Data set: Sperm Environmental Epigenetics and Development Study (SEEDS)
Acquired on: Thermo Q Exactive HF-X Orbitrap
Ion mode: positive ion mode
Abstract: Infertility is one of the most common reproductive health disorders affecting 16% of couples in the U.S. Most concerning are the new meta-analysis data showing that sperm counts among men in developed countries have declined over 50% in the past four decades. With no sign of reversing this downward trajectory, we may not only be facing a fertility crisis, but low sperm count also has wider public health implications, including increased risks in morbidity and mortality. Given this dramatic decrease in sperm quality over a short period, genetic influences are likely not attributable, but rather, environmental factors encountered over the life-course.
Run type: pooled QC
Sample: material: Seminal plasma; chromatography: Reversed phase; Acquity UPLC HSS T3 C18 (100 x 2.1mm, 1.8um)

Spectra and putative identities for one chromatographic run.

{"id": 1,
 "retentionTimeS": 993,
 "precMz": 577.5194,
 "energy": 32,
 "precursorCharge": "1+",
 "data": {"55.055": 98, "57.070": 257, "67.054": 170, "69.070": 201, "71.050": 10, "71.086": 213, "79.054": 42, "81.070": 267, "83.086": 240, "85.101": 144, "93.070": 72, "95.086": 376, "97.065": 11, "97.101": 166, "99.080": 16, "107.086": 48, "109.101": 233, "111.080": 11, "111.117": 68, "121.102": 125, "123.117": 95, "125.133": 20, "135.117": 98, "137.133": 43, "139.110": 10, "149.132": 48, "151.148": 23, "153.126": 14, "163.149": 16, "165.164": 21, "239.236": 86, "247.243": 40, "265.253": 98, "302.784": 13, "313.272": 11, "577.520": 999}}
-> The ion is C37H69O4+. Class: Glycerolipids.

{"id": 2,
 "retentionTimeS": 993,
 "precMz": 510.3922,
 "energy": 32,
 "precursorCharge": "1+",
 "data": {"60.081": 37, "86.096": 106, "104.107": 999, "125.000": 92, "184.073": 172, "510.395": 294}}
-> Fragments: 184.073 C5H15NO4P+, 104.107 C5H14NO+. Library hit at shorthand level: LPC O-18:0 | C26H56NO6P | [M+H]+. Branching and the place of the chain on the backbone are not determined.

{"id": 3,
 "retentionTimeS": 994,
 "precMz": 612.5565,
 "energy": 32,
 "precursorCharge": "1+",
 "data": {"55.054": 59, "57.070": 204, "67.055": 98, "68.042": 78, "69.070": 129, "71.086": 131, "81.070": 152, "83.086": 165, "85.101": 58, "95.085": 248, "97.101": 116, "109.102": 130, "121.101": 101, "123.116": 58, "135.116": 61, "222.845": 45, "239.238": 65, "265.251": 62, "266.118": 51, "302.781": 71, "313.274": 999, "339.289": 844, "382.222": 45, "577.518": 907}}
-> DG 16:0_18:1, C37H70O5, [M+NH4]+; diacylglycerol by its class-specific fragments.

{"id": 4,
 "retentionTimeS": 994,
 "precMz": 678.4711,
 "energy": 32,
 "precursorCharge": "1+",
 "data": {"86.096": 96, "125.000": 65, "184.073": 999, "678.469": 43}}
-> The ion is C35H69NO9P+. Class: Glycerophospholipids.

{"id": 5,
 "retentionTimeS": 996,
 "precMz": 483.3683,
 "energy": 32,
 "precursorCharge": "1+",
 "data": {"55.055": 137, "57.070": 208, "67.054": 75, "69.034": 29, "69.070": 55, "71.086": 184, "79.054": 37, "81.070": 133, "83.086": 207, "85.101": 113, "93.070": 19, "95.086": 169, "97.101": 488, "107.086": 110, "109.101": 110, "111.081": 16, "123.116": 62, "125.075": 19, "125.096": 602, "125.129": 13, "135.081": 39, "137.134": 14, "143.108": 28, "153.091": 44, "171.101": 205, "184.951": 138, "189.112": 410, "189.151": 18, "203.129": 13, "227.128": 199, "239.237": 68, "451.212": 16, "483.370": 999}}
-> Fragment formulas: 189.112 C9H17O4+, 171.101 C9H15O3+, 125.096 C8H13O+, 97.101 C7H13+, 83.086 C6H11+, 57.070 C4H9+. The ion is best explained as C28H51O6+.

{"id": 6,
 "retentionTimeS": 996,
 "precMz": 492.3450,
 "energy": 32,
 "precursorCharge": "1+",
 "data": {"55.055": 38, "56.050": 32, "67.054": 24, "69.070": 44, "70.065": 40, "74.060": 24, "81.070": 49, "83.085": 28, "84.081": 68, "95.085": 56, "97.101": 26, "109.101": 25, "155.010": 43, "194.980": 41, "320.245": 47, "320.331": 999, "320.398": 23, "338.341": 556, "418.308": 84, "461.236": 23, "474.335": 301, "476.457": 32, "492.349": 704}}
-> Assigned ions: 474.335 C25H49NO5P+, 418.308 C22H45NO4P+, 338.341 C22H44NO+, 320.331 C22H42N+, 95.085 C7H11+, 84.081 C5H10N+. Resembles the [M+H]+ spectrum of LPE O-16:1 (m/z 438.2979); the precursor differs by +C4H6. 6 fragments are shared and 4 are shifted. Ion C25H51NO6P+, neutral C25H50NO6P. The link is tentative.

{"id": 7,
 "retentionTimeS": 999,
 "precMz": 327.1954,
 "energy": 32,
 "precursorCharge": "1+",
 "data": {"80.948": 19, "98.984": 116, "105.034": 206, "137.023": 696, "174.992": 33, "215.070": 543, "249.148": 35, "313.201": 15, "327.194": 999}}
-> Octabenzone, CCCCCCCCOc1ccc(C(=O)c2ccccc2)c(O)c1; C21H26O3, [M+H]+. No standard was run. Class: Benzene and substituted derivatives.
Possible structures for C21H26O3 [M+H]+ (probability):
  Octabenzone, CCCCCCCCOc1ccc(C(=O)c2ccccc2)c(O)c1, p=92%
  not listed, p=8%

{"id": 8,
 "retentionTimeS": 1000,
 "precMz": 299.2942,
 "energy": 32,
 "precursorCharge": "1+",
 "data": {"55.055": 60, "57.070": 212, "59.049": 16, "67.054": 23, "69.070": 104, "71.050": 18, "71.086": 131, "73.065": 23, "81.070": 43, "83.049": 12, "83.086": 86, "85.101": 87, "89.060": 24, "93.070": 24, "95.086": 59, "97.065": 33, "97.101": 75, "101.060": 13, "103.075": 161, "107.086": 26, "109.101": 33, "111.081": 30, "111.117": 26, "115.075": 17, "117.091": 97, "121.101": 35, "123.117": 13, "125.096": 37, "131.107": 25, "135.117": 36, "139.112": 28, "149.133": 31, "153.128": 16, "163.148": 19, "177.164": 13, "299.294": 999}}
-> Ion C19H39O2+, likely [M+H]+ of C19H38O2; structure open. Class: Fatty Acyls.
